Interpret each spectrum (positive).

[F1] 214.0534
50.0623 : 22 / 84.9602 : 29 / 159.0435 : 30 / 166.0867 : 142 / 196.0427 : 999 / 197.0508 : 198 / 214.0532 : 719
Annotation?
Main product ions: 196.0427 C9H10NO2S+, 166.0867 C9H12NO2+. The ion is C9H12NO3S+. Retention time: 2.5 min.

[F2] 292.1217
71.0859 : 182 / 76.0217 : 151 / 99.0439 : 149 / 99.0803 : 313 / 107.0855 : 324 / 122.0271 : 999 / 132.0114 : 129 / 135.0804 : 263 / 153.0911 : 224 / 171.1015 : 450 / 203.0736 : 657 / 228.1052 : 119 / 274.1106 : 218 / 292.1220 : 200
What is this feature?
Fragment formulas: 203.0736 C9H15O3S+, 122.0271 C3H8NO2S+. Ion C12H22NO5S+, likely [M+H]+ of C12H21NO5S; structure open. Likely class: Carboxylic acids and derivatives. Retention time: 2.5 min.

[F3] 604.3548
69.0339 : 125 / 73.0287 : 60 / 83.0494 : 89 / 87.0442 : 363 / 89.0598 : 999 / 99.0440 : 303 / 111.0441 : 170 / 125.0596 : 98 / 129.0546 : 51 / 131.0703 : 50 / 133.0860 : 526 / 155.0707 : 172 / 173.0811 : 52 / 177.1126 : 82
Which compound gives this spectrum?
Ion C26H54NO14+, likely [M+NH4]+ of C26H50O14; structure open. Retention time: 2.6 min.

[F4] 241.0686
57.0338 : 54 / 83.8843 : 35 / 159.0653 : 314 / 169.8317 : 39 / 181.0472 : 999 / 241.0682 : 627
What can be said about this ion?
Assigned ions: 181.0472 C7H10NaO4+, 159.0653 C7H11O4+, 57.0338 C3H5O+. [M+Na]+ of C9H14O6: triacetin, CC(=O)OCC(COC(C)=O)OC(C)=O. Likely class: Glycerolipids. Retention time: 2.6 min.
Possible structures for C9H14O6 [M+Na]+ (probability): triacetin, CC(=O)OCC(COC(C)=O)OC(C)=O, p=93%; something else, p=7%

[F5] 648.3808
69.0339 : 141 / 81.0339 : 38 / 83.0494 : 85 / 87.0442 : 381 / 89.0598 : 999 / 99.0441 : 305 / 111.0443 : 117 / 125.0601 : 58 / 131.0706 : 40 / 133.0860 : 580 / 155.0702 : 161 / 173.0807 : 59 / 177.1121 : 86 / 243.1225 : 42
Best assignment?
Fragments: 155.0702 C8H11O3+, 133.0860 C6H13O3+, 99.0441 C5H7O2+, 89.0598 C4H9O2+, 87.0442 C4H7O2+, 69.0339 C4H5O+. Ion C28H58NO15+, likely [M+NH4]+ of C28H54O15; structure open. Retention time: 2.6 min.
Possible structures for C28H54O15 [M+NH4]+ (probability): OCCOCCOCCOCCOCCOCCOC1COC2C(OCCOCCOCCOCCOCCO)COC12 (in silico), p=14%; something else, p=86%

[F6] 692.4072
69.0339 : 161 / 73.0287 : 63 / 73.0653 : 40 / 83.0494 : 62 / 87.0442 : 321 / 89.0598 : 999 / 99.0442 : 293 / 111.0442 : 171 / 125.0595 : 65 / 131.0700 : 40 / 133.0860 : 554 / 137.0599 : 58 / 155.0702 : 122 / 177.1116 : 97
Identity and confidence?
Main product ions: 133.0860 C6H13O3+, 89.0598 C4H9O2+. Ion C30H62NO16+, likely [M+NH4]+ of C30H58O16; structure open. Retention time: 2.7 min.

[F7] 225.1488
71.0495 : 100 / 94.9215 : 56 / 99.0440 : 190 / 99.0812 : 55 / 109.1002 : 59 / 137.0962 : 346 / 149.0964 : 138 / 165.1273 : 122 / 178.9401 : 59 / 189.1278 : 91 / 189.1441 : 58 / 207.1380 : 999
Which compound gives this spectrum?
Fragment formulas: 207.1380 C13H19O2+, 137.0962 C9H13O+. Ion C13H21O3+, likely [M+H]+ of C13H20O3; structure open. Retention time: 2.8 min.

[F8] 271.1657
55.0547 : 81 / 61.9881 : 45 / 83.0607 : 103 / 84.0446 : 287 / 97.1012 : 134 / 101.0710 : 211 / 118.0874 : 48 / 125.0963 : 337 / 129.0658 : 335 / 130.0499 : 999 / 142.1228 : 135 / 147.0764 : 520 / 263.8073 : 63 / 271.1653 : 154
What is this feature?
Assigned ions: 147.0764 C5H11N2O3+, 130.0499 C5H8NO3+, 129.0658 C5H9N2O2+, 125.0963 C8H13O+, 101.0710 C4H9N2O+, 84.0446 C4H6NO+. FA 8:1 amide of glutamine, C13H22N2O4, [M+H]+ (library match). The chain is known only by its carbons and double bonds. Retention time: 2.8 min.

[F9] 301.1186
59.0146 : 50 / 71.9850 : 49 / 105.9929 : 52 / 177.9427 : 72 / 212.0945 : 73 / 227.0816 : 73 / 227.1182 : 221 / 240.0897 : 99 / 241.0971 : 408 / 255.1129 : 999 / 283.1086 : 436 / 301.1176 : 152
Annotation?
Assigned ions: 283.1086 C16H15N2O3+, 255.1129 C15H15N2O2+. Ion C16H17N2O4+, likely [M+H]+ of C16H16N2O4; structure open. Retention time: 2.8 min.
Possible structures for C16H16N2O4 [M+H]+ (probability): C=CC1=C(C)C(=CC2=C(C)C(=CCC(=O)O)C(=O)N2)NC1=O (in silico), p=5%; C=CC1=C(C)C(=O)NC1=CC1=C(C)C(=CCC(=O)O)C(=O)N1 (in silico), p=5%; something else, p=90%

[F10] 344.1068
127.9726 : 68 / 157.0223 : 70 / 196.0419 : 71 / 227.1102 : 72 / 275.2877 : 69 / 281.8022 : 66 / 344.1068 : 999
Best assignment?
Unknown. Retention time: 2.8 min.

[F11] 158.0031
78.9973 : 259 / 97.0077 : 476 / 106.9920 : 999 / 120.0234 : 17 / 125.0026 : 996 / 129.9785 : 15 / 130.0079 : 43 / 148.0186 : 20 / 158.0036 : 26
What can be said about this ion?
Unassigned. Retention time: 2.9 min.

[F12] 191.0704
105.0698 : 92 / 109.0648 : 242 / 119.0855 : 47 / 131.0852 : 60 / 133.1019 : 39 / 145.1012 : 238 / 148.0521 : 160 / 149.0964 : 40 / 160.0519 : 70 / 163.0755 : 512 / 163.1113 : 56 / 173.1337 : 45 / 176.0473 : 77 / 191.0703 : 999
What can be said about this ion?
[M+H-H2O]+ of C11H12O4: 3,4-Dimethoxycinnamic acid, COc1ccc(C=CC(=O)O)cc1OC. Likely class: Cinnamic acids and derivatives. Retention time: 3.1 min.
Possible structures for C11H12O4 [M+H-H2O]+ (probability): 3,4-Dimethoxycinnamic acid, COc1ccc(C=CC(=O)O)cc1OC, p=91%; something else, p=9%

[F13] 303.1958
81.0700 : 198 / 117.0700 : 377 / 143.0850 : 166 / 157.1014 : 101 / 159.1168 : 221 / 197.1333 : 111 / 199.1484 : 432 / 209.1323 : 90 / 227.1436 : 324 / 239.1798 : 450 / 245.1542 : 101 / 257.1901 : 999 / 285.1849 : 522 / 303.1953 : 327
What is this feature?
Fragments: 285.1849 C19H25O2+, 257.1901 C18H25O+, 239.1798 C18H23+, 227.1436 C16H19O+, 199.1484 C15H19+, 117.0700 C9H9+. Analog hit: parthenolide | C=C1C(=O)OC2C1CCC(C)=CCCC1(C)OC21 | [M+H]+ | delta +54.0470 | +C4H6. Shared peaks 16, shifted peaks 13. Likely C19H26O3, observed as [M+H]+. Treat the relationship as a lead only. Retention time: 3.1 min.

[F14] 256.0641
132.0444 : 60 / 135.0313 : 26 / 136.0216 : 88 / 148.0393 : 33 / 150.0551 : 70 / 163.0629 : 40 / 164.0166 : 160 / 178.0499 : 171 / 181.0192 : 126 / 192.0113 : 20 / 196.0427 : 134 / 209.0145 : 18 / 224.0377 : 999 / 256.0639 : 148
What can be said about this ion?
Fragments: 224.0377 C10H10NO3S+, 178.0499 C9H8NO3+, 164.0166 C8H6NOS+. Ion C11H14NO4S+, likely [M+H]+ of C11H13NO4S; structure open. Retention time: 3.1 min.

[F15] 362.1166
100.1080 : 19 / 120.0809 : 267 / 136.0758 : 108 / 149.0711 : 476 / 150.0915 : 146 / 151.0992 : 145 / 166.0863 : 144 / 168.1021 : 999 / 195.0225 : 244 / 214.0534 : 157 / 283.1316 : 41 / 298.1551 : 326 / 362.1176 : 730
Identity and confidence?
Main product ions: 168.1021 C9H14NO2+, 149.0711 C8H9N2O+. [M+H]+ of C17H19N3O4S. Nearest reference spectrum Omeprazole sulfone, COc1ccc2[nH]c(S(=O)(=O)Cc3ncc(C)c(OC)c3C)nc2c1; the fit is partial, so an isomer is as likely. (Benzimidazoles). Retention time: 3.1 min.

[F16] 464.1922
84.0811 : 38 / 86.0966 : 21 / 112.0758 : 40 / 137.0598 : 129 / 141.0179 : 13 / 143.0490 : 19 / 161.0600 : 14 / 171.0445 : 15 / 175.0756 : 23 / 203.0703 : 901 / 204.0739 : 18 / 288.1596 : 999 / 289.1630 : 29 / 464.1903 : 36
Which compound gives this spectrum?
Fragment formulas: 288.1596 C17H22NO3+, 203.0703 C12H11O3+, 137.0598 C8H9O2+. The ion is C23H30NO9+. Retention time: 3.2 min.

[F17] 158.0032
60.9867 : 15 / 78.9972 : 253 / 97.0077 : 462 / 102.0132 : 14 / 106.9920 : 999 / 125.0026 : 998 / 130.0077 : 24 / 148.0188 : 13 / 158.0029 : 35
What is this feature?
Not annotated. Retention time: 3.2 min.

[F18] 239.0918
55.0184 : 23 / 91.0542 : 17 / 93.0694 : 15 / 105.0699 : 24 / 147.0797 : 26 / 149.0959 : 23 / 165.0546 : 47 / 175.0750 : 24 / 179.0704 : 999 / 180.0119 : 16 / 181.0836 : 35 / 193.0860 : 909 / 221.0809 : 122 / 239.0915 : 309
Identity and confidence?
Main product ions: 221.0809 C12H13O4+, 193.0860 C11H13O3+, 179.0704 C10H11O3+. Ion C12H15O5+, likely [M+H]+ of C12H14O5; structure open. Retention time: 3.2 min.
Possible structures for C12H14O5 [M+H]+ (probability): 3-carboxy-4-methyl-5-propylene-2-furanpropanoic acid, CC=Cc1oc(CCC(=O)O)c(C(=O)O)c1C, p=36%; 3,4-dimethyl-5-carboxyethyl-2-furanacrylic acid, Cc1c(C=CC(=O)O)oc(CCC(=O)O)c1C, p=5%; something else, p=59%

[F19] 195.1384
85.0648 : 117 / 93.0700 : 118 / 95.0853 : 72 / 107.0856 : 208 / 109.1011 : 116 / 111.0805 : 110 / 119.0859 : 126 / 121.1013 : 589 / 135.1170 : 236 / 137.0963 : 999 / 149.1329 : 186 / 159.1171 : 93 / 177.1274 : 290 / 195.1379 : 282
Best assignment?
The ion is C12H19O2+. Retention time: 3.3 min.

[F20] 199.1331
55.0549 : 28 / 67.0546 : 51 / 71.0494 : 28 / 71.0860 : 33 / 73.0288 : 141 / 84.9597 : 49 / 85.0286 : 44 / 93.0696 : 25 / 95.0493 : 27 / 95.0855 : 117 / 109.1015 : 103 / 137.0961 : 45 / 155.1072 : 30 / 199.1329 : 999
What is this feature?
Peaks explained: 109.1015 C8H13+, 95.0855 C7H11+, 73.0288 C3H5O2+. The ion is C11H19O3+. Retention time: 3.4 min.

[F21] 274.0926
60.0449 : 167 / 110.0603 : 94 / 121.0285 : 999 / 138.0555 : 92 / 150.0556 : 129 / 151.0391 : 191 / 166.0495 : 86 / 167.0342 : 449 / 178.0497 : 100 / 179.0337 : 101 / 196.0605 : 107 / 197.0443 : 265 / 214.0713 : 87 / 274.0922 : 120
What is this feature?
Fragment formulas: 197.0443 C9H9O5+, 167.0342 C8H7O4+, 121.0285 C7H5O2+. The ion is C11H16NO7+. Likely class: Organooxygen compounds. Retention time: 3.6 min.

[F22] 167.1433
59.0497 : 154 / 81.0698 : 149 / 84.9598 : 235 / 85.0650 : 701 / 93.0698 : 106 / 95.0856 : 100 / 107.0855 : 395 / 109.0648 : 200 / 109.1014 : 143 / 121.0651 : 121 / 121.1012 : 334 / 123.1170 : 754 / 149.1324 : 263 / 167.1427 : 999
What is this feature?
Assigned ions: 149.1324 C11H17+, 123.1170 C9H15+, 121.1012 C9H13+, 109.0648 C7H9O+, 107.0855 C8H11+, 85.0650 C5H9O+. The ion is C11H19O+. Retention time: 3.6 min.

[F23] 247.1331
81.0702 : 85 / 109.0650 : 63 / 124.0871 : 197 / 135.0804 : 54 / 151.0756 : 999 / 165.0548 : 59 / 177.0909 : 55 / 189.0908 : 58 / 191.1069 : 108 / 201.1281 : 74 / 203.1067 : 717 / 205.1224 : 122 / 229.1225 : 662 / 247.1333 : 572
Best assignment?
Fragments: 203.1067 C13H15O2+, 151.0756 C9H11O2+. The ion is C15H19O3+. Likely class: Benzopyrans. Retention time: 3.6 min.

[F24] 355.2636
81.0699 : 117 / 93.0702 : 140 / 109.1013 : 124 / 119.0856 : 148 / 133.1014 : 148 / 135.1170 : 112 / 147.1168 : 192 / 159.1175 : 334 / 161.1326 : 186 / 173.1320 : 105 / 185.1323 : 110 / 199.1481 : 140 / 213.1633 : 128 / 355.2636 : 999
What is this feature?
Peaks explained: 159.1175 C12H15+, 147.1168 C11H15+. The ion is C24H35O2+. Likely class: Steroids and steroid derivatives. Retention time: 3.6 min.

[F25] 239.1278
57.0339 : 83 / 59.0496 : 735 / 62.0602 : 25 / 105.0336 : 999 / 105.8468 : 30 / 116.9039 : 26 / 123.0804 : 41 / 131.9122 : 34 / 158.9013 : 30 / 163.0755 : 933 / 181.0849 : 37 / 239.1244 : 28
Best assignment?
Fragments: 163.0755 C10H11O2+, 105.0336 C7H5O+, 59.0496 C3H7O+. Ion C13H19O4+, likely [M+H]+ of C13H18O4; structure open. Retention time: 3.7 min.
Possible structures for C13H18O4 [M+H]+ (probability): 2-[2-(2-methoxyethoxy)ethoxy]-1-phenylethanone, COCCOCCOCC(=O)c1ccccc1, p=14%; 1-(2-hydroxypropoxy)propan-2-yl benzoate, CC(O)COCC(C)OC(=O)c1ccccc1, p=9%; something else, p=77%

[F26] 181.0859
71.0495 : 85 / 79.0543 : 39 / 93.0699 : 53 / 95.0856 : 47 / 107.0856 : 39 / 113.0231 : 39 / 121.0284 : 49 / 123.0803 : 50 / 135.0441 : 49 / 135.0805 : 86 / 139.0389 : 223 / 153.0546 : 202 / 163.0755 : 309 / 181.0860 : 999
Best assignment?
Main product ions: 163.0755 C10H11O2+, 139.0389 C7H7O3+. Ion C10H13O3+, likely [M+H]+ of C10H12O3; structure open. Retention time: 3.7 min.
Possible structures for C10H12O3 [M+H]+ (probability): 1-(2,4-Dihydroxyphenyl)-1-butanone, CCCC(=O)c1ccc(O)cc1O, p=7%; 4-hydroxy-6-[(E)-pent-1-enyl]pyran-2-one, CCCC=Cc1cc(O)cc(=O)o1, p=5%; something else, p=88%

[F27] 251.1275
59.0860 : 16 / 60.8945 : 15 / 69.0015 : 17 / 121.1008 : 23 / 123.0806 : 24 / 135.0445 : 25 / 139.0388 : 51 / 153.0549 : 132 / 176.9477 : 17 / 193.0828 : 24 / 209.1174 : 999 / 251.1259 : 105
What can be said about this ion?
Peaks explained: 209.1174 C12H17O3+, 153.0549 C8H9O3+, 139.0388 C7H7O3+. The ion is C14H19O4+. Retention time: 3.7 min.
Possible structures (probability): CCCCCc1oc(CCC(=O)O)c(C(=O)O)c1C as [M+H-H2O]+, p=12%; (7-methoxy-2,2-dimethyl-3,4-dihydrochromen-6-yl) acetate, COc1cc2c(cc1OC(C)=O)CCC(C)(C)O2 as [M+H]+, p=10%; something else, p=78%

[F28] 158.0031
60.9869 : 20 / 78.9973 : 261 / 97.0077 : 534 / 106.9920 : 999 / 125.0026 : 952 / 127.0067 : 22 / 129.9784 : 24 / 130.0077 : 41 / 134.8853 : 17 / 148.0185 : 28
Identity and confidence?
Not annotated. Retention time: 3.8 min.

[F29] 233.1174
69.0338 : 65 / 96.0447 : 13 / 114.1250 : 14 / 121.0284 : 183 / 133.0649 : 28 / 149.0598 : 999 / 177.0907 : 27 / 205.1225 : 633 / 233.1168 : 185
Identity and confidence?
Main product ions: 205.1225 C13H17O2+, 149.0598 C9H9O2+, 121.0284 C7H5O2+, 69.0338 C4H5O+. The ion is C14H17O3+. Likely class: Organooxygen compounds. Retention time: 3.8 min.

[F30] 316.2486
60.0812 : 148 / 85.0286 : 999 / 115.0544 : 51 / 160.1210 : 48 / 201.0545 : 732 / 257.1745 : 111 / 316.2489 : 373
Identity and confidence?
Assigned ions: 257.1745 C14H25O4+, 115.0544 C9H7+, 85.0286 C4H5O2+, 60.0812 C3H10N+. [M+H]+ of CAR 10:0, C17H33NO4 (rule-based lipid annotation). The spectrum gives chain length, not branching or attachment site. Retention time: 3.9 min.

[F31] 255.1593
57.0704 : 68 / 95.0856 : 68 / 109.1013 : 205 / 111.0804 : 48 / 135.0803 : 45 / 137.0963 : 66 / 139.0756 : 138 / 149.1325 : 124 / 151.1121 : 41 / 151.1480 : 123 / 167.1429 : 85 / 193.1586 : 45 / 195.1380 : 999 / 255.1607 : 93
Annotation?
Peaks explained: 195.1380 C12H19O2+, 149.1325 C11H17+, 139.0756 C8H11O2+, 109.1013 C8H13+. Ion C14H23O4+, likely [M+H]+ of C14H22O4; structure open. Retention time: 4.0 min.

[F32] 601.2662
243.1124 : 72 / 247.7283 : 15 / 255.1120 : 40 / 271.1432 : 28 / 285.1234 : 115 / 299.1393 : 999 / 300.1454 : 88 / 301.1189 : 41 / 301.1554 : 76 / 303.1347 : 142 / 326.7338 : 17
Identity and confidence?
Fragments: 303.1347 C16H19N2O4+, 301.1554 C17H21N2O3+, 301.1189 C16H17N2O4+, 299.1393 C17H19N2O3+, 285.1234 C16H17N2O3+, 243.1124 C14H15N2O2+. The ion is C33H37N4O7+. Likely class: Tetrapyrroles and derivatives. Retention time: 4.0 min.

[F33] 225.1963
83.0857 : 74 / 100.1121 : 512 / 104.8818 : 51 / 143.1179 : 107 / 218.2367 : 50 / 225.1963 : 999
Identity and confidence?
Peaks explained: 143.1179 C7H15N2O+, 100.1121 C6H14N+, 83.0857 C6H11+. [M+H]+ of C13H24N2O: Dicyclohexylurea, O=C(NC1CCCCC1)NC1CCCCC1. Likely class: Organic carbonic acids and derivatives. Retention time: 4.1 min.
Possible structures for C13H24N2O [M+H]+ (probability): Dicyclohexylurea, O=C(NC1CCCCC1)NC1CCCCC1, p=97%; something else, p=3%

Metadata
Organism: Homo sapiens
Instrument: Q Exactive
This injection: material: plasma; clinical group: osteoarthritis
Title: 05122022 Osteoarthritis plasma
